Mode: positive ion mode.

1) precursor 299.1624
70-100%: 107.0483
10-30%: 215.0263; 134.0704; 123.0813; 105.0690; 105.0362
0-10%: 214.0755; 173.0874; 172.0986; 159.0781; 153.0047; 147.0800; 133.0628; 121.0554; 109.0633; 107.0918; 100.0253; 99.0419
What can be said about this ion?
Ion formula C19H23O3+; adduct and structure open. (p = 0.95). Elutes at 4.3 min.
Fragment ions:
105.0690: C8H9+ loss of C11H14O3
107.0483: C7H7O+ loss of C12H16O2
147.0800: C10H11O+ loss of C9H12O2

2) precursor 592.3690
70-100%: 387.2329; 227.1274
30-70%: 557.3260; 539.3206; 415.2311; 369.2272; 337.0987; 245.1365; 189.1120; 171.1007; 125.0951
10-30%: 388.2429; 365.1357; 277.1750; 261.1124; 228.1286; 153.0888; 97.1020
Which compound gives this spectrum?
Ion formula C29H54NO11+; adduct and structure open. (p = 0.95). Elutes at 6.0 min.
Fragment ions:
125.0951: C8H13O+
171.1007: C9H15O3+
189.1120: C9H17O4+
227.1274: C12H19O4+
245.1365: C12H21O5+
261.1124: C15H17O4+
337.0987: C12H19NO10+•
369.2272: C20H33O6+
415.2311: C21H35O8+ loss of C8H19NO3
539.3206: C29H47O9+ loss of 2 H2O + NH3

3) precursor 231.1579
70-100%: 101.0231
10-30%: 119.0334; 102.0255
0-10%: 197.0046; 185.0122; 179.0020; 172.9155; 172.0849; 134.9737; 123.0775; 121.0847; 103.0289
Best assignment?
Ion C12H23O4+, likely [M+H]+ of C12H22O4; structure open. Likely class: Fatty Acyls. (p = 0.91). Elutes at 6.6 min.
Structure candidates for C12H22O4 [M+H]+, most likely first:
Dibutyl succinate, CCCCOC(=O)CCC(=O)OCCCC 0.38
4-octoxy-4-oxobutanoic acid, CCCCCCCCOC(=O)CCC(=O)O 0.06
dibutyl 2-methylpropanedioate, CCCCOC(=O)C(C)C(=O)OCCCC 0.04
not listed 0.52
Fragment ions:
101.0231: C4H5O3+ loss of C8H18O
119.0334: C4H7O4+ loss of C8H16
121.0847: C5H13O3+ loss of C7H10O

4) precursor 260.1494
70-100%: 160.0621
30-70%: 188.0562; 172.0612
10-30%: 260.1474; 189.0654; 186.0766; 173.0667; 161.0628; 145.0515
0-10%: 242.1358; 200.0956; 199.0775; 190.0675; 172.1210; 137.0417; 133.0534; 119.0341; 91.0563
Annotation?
[M+H]+ of C13H17N5O: 1,N6-Hydroxy-epoxyoctenal-adenine, CCCCCC(O)c1cnc2c3[nH]cnc3ncn12. Likely class: Imidazopyrimidines. (p = 0.94). Elutes at 3.7 min.
Structure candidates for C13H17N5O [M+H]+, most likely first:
1,N6-Hydroxy-epoxyoctenal-adenine, CCCCCC(O)c1cnc2c3[nH]cnc3ncn12 0.94
not listed 0.06
Fragment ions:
119.0341: C5H3N4+ loss of C8H15NO
145.0515: C9H7NO+•
160.0621: C7H6N5+ loss of C6H12O
172.0612: C8H6N5+ loss of C5H12O
186.0766: C9H8N5+ loss of C4H10O
188.0562: C8H6N5O+ loss of C5H12
260.1474: C13H18N5O+ (precursor)

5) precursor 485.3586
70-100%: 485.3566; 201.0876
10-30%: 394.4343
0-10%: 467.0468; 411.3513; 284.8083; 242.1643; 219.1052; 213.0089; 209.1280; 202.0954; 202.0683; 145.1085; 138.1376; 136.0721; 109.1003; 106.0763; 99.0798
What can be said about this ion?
Ion C29H50NaO4+, likely [M+Na]+ of C29H50O4; structure open. Another ion of the same compound would help confirm this. (p = 0.91). Elutes at 10.6 min.
Fragment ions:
99.0798: C6H11O+
109.1003: C8H13+
201.0876: C11H14NaO2+
485.3566: C29H50NaO4+ (precursor)

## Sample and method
Organism: Homo sapiens
Mass spectrometer: maXis
Study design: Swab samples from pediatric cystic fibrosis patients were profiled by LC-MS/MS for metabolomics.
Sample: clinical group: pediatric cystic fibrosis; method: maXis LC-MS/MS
Data set: Pediatric CF samples
Keywords: Cystic fibrosis, pediatric
Accession: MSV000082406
